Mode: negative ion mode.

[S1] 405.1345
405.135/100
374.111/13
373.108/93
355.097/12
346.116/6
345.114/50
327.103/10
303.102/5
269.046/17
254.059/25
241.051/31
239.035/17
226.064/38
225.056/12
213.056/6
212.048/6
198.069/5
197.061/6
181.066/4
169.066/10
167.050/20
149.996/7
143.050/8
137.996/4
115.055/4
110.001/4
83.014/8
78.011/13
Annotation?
Ion formula C24H21O6-; adduct and structure open. Confidence 1.00. CE 27.5.

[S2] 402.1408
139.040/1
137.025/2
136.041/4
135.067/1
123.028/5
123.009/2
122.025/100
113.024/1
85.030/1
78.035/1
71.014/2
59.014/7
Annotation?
Precursor ion composition C17H24NO10-; no structure assigned. CE 27.5.

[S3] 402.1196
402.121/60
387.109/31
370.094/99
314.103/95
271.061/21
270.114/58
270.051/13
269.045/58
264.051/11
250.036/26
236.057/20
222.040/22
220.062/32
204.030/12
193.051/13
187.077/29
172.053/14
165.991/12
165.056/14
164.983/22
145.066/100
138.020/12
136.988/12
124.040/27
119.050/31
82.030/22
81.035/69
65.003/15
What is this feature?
Peaks explained: 370.094 C19H16NO7-, 314.103 C17H16NO5-, 270.114 C16H16NO3-, 269.045 C15H9O5-, 145.066 C10H9O-, 81.035 C5H5O-. Tentative composition C20H20NO8-. Confidence 0.83. CE 27.5.

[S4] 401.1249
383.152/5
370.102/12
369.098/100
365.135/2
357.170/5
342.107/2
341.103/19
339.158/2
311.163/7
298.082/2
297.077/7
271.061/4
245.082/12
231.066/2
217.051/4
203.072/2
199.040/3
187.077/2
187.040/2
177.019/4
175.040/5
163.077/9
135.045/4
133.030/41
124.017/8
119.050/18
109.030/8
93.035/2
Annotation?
Ion formula C21H21O8-; adduct and structure open. Confidence 0.97. CE 27.5.

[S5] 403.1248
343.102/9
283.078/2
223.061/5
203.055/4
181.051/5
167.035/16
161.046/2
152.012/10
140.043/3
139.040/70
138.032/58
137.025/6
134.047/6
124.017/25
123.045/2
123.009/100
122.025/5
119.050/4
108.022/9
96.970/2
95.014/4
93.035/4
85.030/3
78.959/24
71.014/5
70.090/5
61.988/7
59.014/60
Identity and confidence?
Ion formula C17H23O11-; adduct and structure open. Confidence 1.00. CE 27.5.

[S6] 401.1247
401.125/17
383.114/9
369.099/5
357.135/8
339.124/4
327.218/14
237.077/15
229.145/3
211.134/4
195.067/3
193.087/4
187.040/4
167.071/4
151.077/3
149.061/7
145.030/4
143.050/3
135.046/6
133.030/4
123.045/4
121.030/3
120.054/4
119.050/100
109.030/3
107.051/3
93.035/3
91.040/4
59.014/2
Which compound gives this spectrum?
Ion formula C21H21O8-; adduct and structure open. Confidence 1.00. CE 27.5.

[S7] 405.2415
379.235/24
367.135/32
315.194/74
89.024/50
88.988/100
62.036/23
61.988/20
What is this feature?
Unassigned. CE 27.5.

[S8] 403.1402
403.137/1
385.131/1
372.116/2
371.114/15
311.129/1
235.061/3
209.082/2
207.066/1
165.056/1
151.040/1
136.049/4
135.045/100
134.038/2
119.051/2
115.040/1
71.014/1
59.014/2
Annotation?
Tentative composition C21H23O8-. Confidence 0.84. CE 27.5.

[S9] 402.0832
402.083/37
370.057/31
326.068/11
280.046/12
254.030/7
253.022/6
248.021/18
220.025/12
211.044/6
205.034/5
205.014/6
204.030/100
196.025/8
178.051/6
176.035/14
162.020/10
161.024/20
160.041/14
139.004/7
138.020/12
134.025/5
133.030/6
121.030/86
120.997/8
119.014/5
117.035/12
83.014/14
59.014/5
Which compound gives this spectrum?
C19H16NO9-; most likely C19H17NO9 as [M-H]-. No structure assigned. Confidence 0.98. CE 27.5.

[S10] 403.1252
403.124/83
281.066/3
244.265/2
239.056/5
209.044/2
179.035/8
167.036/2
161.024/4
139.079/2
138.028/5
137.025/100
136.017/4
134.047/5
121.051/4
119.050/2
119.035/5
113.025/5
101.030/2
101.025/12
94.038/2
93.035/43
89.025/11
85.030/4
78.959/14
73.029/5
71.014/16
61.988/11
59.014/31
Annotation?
Assigned ions: 137.025 C7H5O3-, 101.025 C4H5O3-, 93.035 C6H5O-, 89.025 C3H5O3-, 71.014 C3H3O2-, 59.014 C2H3O2-. Ion formula C17H23O11-; adduct and structure open. Confidence 1.00. CE 27.5.

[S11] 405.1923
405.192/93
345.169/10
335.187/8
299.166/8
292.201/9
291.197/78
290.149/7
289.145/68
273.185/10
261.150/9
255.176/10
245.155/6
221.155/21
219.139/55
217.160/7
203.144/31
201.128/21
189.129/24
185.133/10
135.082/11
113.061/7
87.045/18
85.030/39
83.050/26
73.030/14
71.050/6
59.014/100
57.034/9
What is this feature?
Main product ions: 291.197 C18H27O3-, 289.145 C17H21O4-, 219.139 C14H19O2-, 59.014 C2H3O2-. C22H29O7-; most likely C22H30O7 as [M-H]-. No structure assigned. Confidence 0.98. CE 27.5.

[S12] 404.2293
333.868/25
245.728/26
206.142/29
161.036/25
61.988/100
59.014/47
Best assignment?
Not annotated. CE 27.5.

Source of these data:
Organism listed for the study: Scutellaria barbata
Acquired on: Q Exactive
Data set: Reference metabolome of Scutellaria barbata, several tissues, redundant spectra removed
